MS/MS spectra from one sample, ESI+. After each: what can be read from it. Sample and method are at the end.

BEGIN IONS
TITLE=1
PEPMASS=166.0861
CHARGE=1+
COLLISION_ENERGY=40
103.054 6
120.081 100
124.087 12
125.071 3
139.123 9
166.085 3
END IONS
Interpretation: Phenylalanine, NC(Cc1ccccc1)C(=O)O; C9H11NO2, [M+H]+. No standard was run. Class: Carboxylic acids and derivatives. Estimated probability 0.93. RT 24.4 min.
Structure candidates for C9H11NO2 [M+H]+, most likely first: Phenylalanine, NC(Cc1ccccc1)C(=O)O 0.93; none of these 0.07
Peak assignments: m/z 103.054 C8H7+ (CH5NO2 lost); m/z 120.081 C8H10N+ phenylalanine immonium; m/z 166.085 C9H12NO2+ (precursor)

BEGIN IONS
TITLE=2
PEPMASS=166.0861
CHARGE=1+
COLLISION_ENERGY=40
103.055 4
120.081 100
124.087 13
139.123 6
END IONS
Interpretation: Phenylalanine, NC(Cc1ccccc1)C(=O)O; C9H11NO2, [M+H]+. No standard was run. Class: Carboxylic acids and derivatives. Estimated probability 0.93. RT 24.1 min.
Structure candidates for C9H11NO2 [M+H]+, most likely first: Phenylalanine, NC(Cc1ccccc1)C(=O)O 0.93; none of these 0.07
Peak assignments: m/z 120.081 C8H10N+ phenylalanine immonium

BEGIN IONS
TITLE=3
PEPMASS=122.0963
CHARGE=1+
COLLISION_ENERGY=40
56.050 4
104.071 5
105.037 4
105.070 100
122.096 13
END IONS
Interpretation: The ion is C8H12N+. Class: Benzene and substituted derivatives. Estimated probability 1.00. RT 24.1 min.
Peak assignments: m/z 56.050 C3H6N+ (C5H6 lost); m/z 105.070 C8H9+ (NH3 lost); m/z 122.096 C8H12N+ (precursor)

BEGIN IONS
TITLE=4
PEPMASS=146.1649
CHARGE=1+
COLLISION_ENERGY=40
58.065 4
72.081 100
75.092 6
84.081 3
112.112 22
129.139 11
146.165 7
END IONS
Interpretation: Level 2: spermidine | C7H19N3 | [M+H]+ | NCCCCNCCCN. Class: Organic nitrogen compounds / Organonitrogen compounds. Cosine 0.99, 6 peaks. RT 24.0 min.
Peak assignments: m/z 58.065 C3H8N+ (C4H12N2 lost); m/z 72.081 C4H10N+ (piece *CCCCN); m/z 75.092 C3H11N2+ (C4H9N lost); m/z 129.139 C7H17N2+ (NH3 lost); m/z 146.165 C7H20N3+ (precursor)

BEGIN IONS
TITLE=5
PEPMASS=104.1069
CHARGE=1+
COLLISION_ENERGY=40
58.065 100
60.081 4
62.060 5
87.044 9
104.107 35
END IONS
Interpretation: The ion is C5H14NO+. Estimated probability 1.00. RT 24.5 min.
Peak assignments: m/z 58.065 C3H8N+ (C2H6O lost); m/z 60.081 C3H10N+ (C2H4O lost); m/z 62.060 C2H8NO+ (C3H6 lost); m/z 104.107 C5H14NO+ (precursor)

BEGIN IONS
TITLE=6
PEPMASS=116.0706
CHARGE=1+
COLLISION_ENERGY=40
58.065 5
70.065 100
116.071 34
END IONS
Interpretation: Proline, O=C(O)C1CCCN1; C5H9NO2, [M+H]+. No standard was run. Class: Carboxylic acids and derivatives. Estimated probability 0.92. RT 24.2 min.
Structure candidates for C5H9NO2 [M+H]+, most likely first: Proline, O=C(O)C1CCCN1 0.92; none of these 0.08
Peak assignments: m/z 58.065 C3H8N+ (C2H2O2 lost); m/z 70.065 C4H8N+ pyrrolinium (proline/pyrrolidine immonium); m/z 116.071 C5H10NO2+ (precursor)

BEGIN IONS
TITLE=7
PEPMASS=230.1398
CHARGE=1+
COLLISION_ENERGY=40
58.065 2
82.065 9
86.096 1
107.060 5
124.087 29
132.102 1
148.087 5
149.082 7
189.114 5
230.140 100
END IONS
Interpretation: The ion is C12H16N5+. Class: Diazines. Estimated probability 0.94. RT 25.1 min.
Peak assignments: m/z 58.065 C3H8N+; m/z 82.065 C5H8N+; m/z 86.096 C5H12N+; m/z 107.060 C6H7N2+; m/z 124.087 C6H10N3+; m/z 148.087 C8H10N3+ (C4H6N2 lost); m/z 149.082 C7H9N4+ (C5H7N lost); m/z 189.114 C10H13N4+ (C2H3N lost); m/z 230.140 C12H16N5+ (precursor)

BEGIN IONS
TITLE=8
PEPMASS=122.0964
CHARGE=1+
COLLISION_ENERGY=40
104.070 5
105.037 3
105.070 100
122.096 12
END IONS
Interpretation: The ion is C8H12N+. Class: Benzene and substituted derivatives. Estimated probability 1.00. RT 24.4 min.
Peak assignments: m/z 105.070 C8H9+ (NH3 lost); m/z 122.096 C8H12N+ (precursor)

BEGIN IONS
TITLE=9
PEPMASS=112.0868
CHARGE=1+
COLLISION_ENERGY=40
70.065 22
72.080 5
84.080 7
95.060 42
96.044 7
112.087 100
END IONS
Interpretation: Likely formula C5H9N3 ([M+H]+, ion C5H10N3+). Estimated probability 0.88. RT 25.0 min.
Structure candidates for C5H9N3 [M+H]+, most likely first: Histamine, NCCc1c[nH]cn1 0.28; 2,5-dihydropyrrole-1-carboximidamide, N=C(N)N1CC=CC1 0.13; none of these 0.59
Peak assignments: m/z 70.065 C4H8N+ (CH2N2 lost); m/z 72.080 C4H10N+ (CN2 lost); m/z 95.060 C5H7N2+ (NH3 lost); m/z 112.087 C5H10N3+ (precursor)

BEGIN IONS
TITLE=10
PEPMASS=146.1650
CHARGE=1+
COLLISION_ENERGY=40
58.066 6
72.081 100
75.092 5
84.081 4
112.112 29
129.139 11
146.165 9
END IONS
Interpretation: spermidine, C7H19N3, [M+H]+, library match (level 2). SMILES NCCCCNCCCN. Class: Organic nitrogen compounds > Organonitrogen compounds. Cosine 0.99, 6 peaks. RT 24.4 min.
Peak assignments: m/z 58.066 C3H8N+ (C4H12N2 lost); m/z 72.081 C4H10N+ (piece *CCCCN); m/z 75.092 C3H11N2+ (C4H9N lost); m/z 129.139 C7H17N2+ (NH3 lost); m/z 146.165 C7H20N3+ (precursor)

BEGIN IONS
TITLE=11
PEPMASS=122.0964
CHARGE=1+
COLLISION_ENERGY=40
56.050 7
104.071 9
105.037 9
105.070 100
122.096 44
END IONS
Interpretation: The ion is C8H12N+. Class: Benzene and substituted derivatives. Estimated probability 1.00. RT 24.8 min.
Peak assignments: m/z 56.050 C3H6N+ (C5H6 lost); m/z 105.070 C8H9+ (NH3 lost); m/z 122.096 C8H12N+ (precursor)

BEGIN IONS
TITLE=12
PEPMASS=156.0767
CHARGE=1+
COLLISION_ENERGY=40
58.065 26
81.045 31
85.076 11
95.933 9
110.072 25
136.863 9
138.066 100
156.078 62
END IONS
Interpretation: Likely formula C6H9N3O2 ([M+H]+, ion C6H10N3O2+). Estimated probability 0.91. RT 24.8 min.
Peak assignments: m/z 58.065 C3H8N+ (C3H2N2O2 lost); m/z 81.045 C4H5N2+ (C2H5NO2 lost); m/z 85.076 C4H9N2+ (C2HNO2 lost); m/z 110.072 C5H8N3+ (CH2O2 lost); m/z 138.066 C6H8N3O+ (H2O lost); m/z 156.078 C6H10N3O2+ (precursor)

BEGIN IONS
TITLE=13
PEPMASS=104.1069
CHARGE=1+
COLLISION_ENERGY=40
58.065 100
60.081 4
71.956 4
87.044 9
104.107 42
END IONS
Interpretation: The ion is C5H14NO+. Estimated probability 1.00. RT 24.7 min.
Peak assignments: m/z 58.065 C3H8N+ (C2H6O lost); m/z 104.107 C5H14NO+ (precursor)

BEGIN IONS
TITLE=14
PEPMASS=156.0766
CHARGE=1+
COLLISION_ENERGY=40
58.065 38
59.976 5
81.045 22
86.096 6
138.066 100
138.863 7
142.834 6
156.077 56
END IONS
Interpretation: Likely formula C6H9N3O2 ([M+H]+, ion C6H10N3O2+). Estimated probability 0.90. RT 25.0 min.
Peak assignments: m/z 58.065 C3H8N+ (C3H2N2O2 lost); m/z 81.045 C4H5N2+ (C2H5NO2 lost); m/z 138.066 C6H8N3O+ (H2O lost); m/z 156.077 C6H10N3O2+ (precursor)

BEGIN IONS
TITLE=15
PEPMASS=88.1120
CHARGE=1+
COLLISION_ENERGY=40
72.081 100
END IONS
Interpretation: The ion is C5H14N+. Class: Organonitrogen compounds. Estimated probability 1.00. RT 24.9 min.
Structure candidates for C5H13N [M+H]+, most likely first: Isoamylamine, CC(C)CCN 0.11; N,N-dimethylpropan-1-amine, CCCN(C)C 0.09; N,N-Dimethylisopropylamine, CC(C)N(C)C 0.08; 2-Amino-3-methylbutane, CC(C)C(C)N 0.03; none of these 0.69
Peak assignments: m/z 72.081 C4H10N+ (CH4 lost)

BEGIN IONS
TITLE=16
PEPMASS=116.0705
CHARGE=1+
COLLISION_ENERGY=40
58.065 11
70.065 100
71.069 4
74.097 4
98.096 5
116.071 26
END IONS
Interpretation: Proline, O=C(O)C1CCCN1; C5H9NO2, [M+H]+. No standard was run. Class: Carboxylic acids and derivatives. Estimated probability 0.91. RT 25.1 min.
Structure candidates for C5H9NO2 [M+H]+, most likely first: Proline, O=C(O)C1CCCN1 0.91; none of these 0.09
Peak assignments: m/z 58.065 C3H8N+ (C2H2O2 lost); m/z 70.065 C4H8N+ pyrrolinium (proline/pyrrolidine immonium); m/z 116.071 C5H10NO2+ (precursor)

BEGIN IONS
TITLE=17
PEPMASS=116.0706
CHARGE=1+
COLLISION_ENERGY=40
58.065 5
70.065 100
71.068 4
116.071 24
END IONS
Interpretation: Proline, O=C(O)C1CCCN1; C5H9NO2, [M+H]+. No standard was run. Class: Carboxylic acids and derivatives. Estimated probability 0.92. RT 24.7 min.
Structure candidates for C5H9NO2 [M+H]+, most likely first: Proline, O=C(O)C1CCCN1 0.92; none of these 0.08
Peak assignments: m/z 58.065 C3H8N+ (C2H2O2 lost); m/z 70.065 C4H8N+ pyrrolinium (proline/pyrrolidine immonium); m/z 116.071 C5H10NO2+ (precursor)

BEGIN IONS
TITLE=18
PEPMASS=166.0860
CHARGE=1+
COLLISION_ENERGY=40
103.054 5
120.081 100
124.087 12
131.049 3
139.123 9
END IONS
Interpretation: Phenylalanine, NC(Cc1ccccc1)C(=O)O; C9H11NO2, [M+H]+. No standard was run. Class: Carboxylic acids and derivatives. Estimated probability 0.93. RT 23.9 min.
Structure candidates for C9H11NO2 [M+H]+, most likely first: Phenylalanine, NC(Cc1ccccc1)C(=O)O 0.93; none of these 0.07
Peak assignments: m/z 103.054 C8H7+ (CH5NO2 lost); m/z 120.081 C8H10N+ phenylalanine immonium

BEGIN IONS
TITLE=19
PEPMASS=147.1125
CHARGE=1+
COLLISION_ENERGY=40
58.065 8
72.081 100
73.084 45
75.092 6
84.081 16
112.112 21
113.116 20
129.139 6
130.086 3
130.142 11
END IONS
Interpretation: The ion is C6H15N2O2+. Estimated probability 1.00. RT 24.0 min.
Peak assignments: m/z 58.065 C3H8N+ (C3H7NO2 lost); m/z 72.081 C4H10N+ (C2H5NO2 lost); m/z 75.092 C3H11N2+ (C3H4O2 lost); m/z 84.081 C5H10N+ (CH5NO2 lost)

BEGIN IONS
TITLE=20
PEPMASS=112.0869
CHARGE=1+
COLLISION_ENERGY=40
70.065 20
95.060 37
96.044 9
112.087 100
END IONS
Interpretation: The ion is C5H10N3+. Estimated probability 1.00. RT 24.8 min.
Structure candidates for C5H9N3 [M+H]+, most likely first: 2,5-dihydropyrrole-1-carboximidamide, N=C(N)N1CC=CC1 0.14; 6-methyl-4,5-dihydropyrimidin-2-amine, CC1=NC(N)=NCC1 0.12; Histamine, NCCc1c[nH]cn1 0.09; 5-imino-3,4-dihydro-2H-pyridin-6-amine, N=C1CCCN=C1N 0.04; none of these 0.61
Peak assignments: m/z 70.065 C4H8N+ (CH2N2 lost); m/z 95.060 C5H7N2+ (NH3 lost); m/z 112.087 C5H10N3+ (precursor)

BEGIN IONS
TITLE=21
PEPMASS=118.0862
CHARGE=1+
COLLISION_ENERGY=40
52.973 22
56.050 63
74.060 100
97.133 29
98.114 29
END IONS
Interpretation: The ion is C5H12NO2+. Estimated probability 0.99. RT 24.7 min.
Peak assignments: m/z 56.050 C3H6N+ (C2H6O2 lost); m/z 74.060 C3H8NO+ (C2H4O lost)

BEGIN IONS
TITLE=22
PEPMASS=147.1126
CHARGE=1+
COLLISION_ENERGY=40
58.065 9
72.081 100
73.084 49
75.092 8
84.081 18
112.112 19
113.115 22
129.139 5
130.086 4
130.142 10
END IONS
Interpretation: The ion is C6H15N2O2+. Estimated probability 1.00. RT 24.2 min.
Peak assignments: m/z 58.065 C3H8N+ (C3H7NO2 lost); m/z 72.081 C4H10N+ (C2H5NO2 lost); m/z 75.092 C3H11N2+ (C3H4O2 lost); m/z 84.081 C5H10N+ (CH5NO2 lost); m/z 130.086 C6H12NO2+ (NH3 lost)

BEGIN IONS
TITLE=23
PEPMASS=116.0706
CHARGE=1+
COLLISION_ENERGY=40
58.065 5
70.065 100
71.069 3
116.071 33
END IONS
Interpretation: Proline, O=C(O)C1CCCN1; C5H9NO2, [M+H]+. No standard was run. Class: Carboxylic acids and derivatives. Estimated probability 0.91. RT 24.0 min.
Structure candidates for C5H9NO2 [M+H]+, most likely first: Proline, O=C(O)C1CCCN1 0.91; none of these 0.09
Peak assignments: m/z 58.065 C3H8N+ (C2H2O2 lost); m/z 70.065 C4H8N+ pyrrolinium (proline/pyrrolidine immonium); m/z 116.071 C5H10NO2+ (precursor)

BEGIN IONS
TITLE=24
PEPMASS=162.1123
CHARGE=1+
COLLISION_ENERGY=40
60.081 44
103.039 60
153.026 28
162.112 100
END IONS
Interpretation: The ion is C7H16NO3+. Estimated probability 1.00. RT 24.4 min.
Peak assignments: m/z 60.081 C3H10N+; m/z 103.039 C4H7O3+ (C3H9N lost); m/z 162.112 C7H16NO3+ (precursor)

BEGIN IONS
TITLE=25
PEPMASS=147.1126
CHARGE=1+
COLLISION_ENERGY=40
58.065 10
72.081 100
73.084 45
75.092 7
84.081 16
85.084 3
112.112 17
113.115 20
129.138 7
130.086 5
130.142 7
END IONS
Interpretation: The ion is C6H15N2O2+. Estimated probability 1.00. RT 24.5 min.
Peak assignments: m/z 58.065 C3H8N+ (C3H7NO2 lost); m/z 72.081 C4H10N+ (C2H5NO2 lost); m/z 84.081 C5H10N+ (CH5NO2 lost); m/z 130.086 C6H12NO2+ (NH3 lost)

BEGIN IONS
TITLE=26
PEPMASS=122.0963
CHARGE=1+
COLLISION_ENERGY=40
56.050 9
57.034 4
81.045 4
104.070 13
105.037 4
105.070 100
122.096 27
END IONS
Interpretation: The ion is C8H12N+. Estimated probability 1.00. RT 25.0 min.
Peak assignments: m/z 56.050 C3H6N+ (C5H6 lost); m/z 105.070 C8H9+ (NH3 lost); m/z 122.096 C8H12N+ (precursor)

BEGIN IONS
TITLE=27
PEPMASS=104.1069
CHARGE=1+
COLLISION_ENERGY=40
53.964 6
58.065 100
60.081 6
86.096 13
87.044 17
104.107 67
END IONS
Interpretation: The ion is C5H14NO+. Class: Organonitrogen compounds. Estimated probability 1.00. RT 24.9 min.
Peak assignments: m/z 58.065 C3H8N+ (C2H6O lost); m/z 60.081 C3H10N+ (C2H4O lost); m/z 86.096 C5H12N+ (H2O lost); m/z 104.107 C5H14NO+ (precursor)

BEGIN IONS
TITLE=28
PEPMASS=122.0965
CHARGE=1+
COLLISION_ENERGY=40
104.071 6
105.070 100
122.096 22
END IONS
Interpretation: The ion is C8H12N+. Class: Benzene and substituted derivatives. Estimated probability 1.00. RT 24.6 min.
Peak assignments: m/z 105.070 C8H9+ (NH3 lost); m/z 122.096 C8H12N+ (precursor)

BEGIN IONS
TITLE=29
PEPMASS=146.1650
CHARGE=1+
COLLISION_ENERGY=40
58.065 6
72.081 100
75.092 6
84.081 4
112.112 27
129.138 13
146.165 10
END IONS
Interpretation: [M+H]+ of spermidine (C7H19N3); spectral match. NCCCCNCCCN. Belongs to Organonitrogen compounds. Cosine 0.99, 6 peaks. RT 24.2 min.
Peak assignments: m/z 58.065 C3H8N+ (C4H12N2 lost); m/z 72.081 C4H10N+ (piece *CCCCN); m/z 75.092 C3H11N2+ (C4H9N lost); m/z 129.138 C7H17N2+ (NH3 lost); m/z 146.165 C7H20N3+ (precursor)

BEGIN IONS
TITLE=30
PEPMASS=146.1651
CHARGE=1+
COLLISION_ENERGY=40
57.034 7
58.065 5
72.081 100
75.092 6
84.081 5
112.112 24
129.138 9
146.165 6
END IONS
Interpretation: Level 2: spermidine | C7H19N3 | [M+H]+ | NCCCCNCCCN. (Organic nitrogen compounds > Organonitrogen compounds). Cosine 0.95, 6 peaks. RT 24.6 min.
Peak assignments: m/z 58.065 C3H8N+ (C4H12N2 lost); m/z 72.081 C4H10N+ (piece *CCCCN); m/z 75.092 C3H11N2+ (C4H9N lost); m/z 129.138 C7H17N2+ (NH3 lost); m/z 146.165 C7H20N3+ (precursor)

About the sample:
Sample origin: Mus musculus
Instrument: Thermo Q Exactive Orbitrap
Preparation in this study: T cells washed with saline, extracted in 80% methanol with three freeze-thaw cycles, overnight at -20 C; supernatant analysed by HILIC (XBridge Amide) LC-MS/MS on Q Exactive Orbitrap, polarity switching.
Extract: 80% methanol
Material: T cells
This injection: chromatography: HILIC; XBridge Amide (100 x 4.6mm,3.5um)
